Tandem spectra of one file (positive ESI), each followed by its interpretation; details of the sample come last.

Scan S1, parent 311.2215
strong (>30%): 293.211 [C18H29O3+] 95.086 [C7H11+] 109.102 [C8H13+] 139.112 [C9H15O+] 155.107 [C9H15O2+] 275.200 [C18H27O2+] 99.081 [C6H11O+] 151.112 [C10H15O+]
medium (5-30%): 119.086 [C9H11+] 295.226 93.070 [C7H9+] 137.096 [C9H13O+] 177.127 [C12H17O+] 81.070 [C6H9+] 133.101 [C10H13+] 294.219 [C18H30O3+•] 311.221 [C18H31O4+ precursor] 107.086 [C8H11+]
Assignment: Ion formula C18H31O4+; adduct and structure open. Estimated probability 1.00. Elutes at 4.2 min.

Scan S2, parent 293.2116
strong (>30%): 151.112 [C10H15O+] 167.081 293.216 277.216 95.086 [C7H11+]
medium (5-30%): 275.200 [C18H27O2+] 109.101 [C8H13+] 139.087 107.086 [C8H11+] 81.071 [C6H9+] 127.113 99.081 [C6H11O+] 93.070 [C7H9+] 119.086 [C9H11+] 169.134 85.029 [C4H5O2+] 177.127 [C12H17O+] 133.101 [C10H13+]
Assignment: Ion formula C18H29O3+; adduct and structure open. Class: Fatty Acyls. Estimated probability 1.00. Elutes at 4.3 min.

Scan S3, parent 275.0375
strong (>30%): 123.044 [C7H7O2+] 275.037 [C14H11O4S+ precursor] 125.006 [C6H5OS+]
medium (5-30%): 153.001 [C7H5O2S+] 233.153 257.027 [C14H9O3S+] 124.047 97.011 [C5H5S+] 229.032 [C13H9O2S+] 165.001 [C8H5O2S+]
weak (<5%): 121.029 [C7H5O2+] 234.157
Assignment: Ion C14H11O4S+, likely [M+H]+ of C14H10O4S; structure open. Estimated probability 0.85. Elutes at 4.3 min.
Chance of each structure for C14H10O4S [M+H]+: Ditropolonylsulfide, O=c1c(O)ccccc1Sc1ccccc(O)c1=O (7%); 4-(4-formyl-2-hydroxyphenyl)sulfanyl-3-hydroxybenzaldehyde, O=Cc1ccc(Sc2ccc(C=O)cc2O)c(O)c1 (3%); something else (90%)

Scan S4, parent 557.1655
strong (>30%): 177.055 [C10H9O3+]
medium (5-30%): 145.028 [C9H5O2+] 180.102 169.050 [C8H9O4+] 152.107 178.058
weak (<5%): 306.134 109.030
Assignment: Ion formula C28H29O12+; adduct and structure open. Estimated probability 0.91. Elutes at 4.3 min.

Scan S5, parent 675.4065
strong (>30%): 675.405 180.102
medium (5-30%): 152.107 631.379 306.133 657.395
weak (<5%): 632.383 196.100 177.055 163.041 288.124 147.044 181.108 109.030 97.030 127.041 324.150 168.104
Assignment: Unknown. Elutes at 4.3 min.

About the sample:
Organism: Zea mays
MS platform: Q-Exactive
Study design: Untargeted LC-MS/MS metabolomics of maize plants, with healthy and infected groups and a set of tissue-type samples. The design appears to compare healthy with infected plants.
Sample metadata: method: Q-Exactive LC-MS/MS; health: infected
Data set: 3D-Maize I
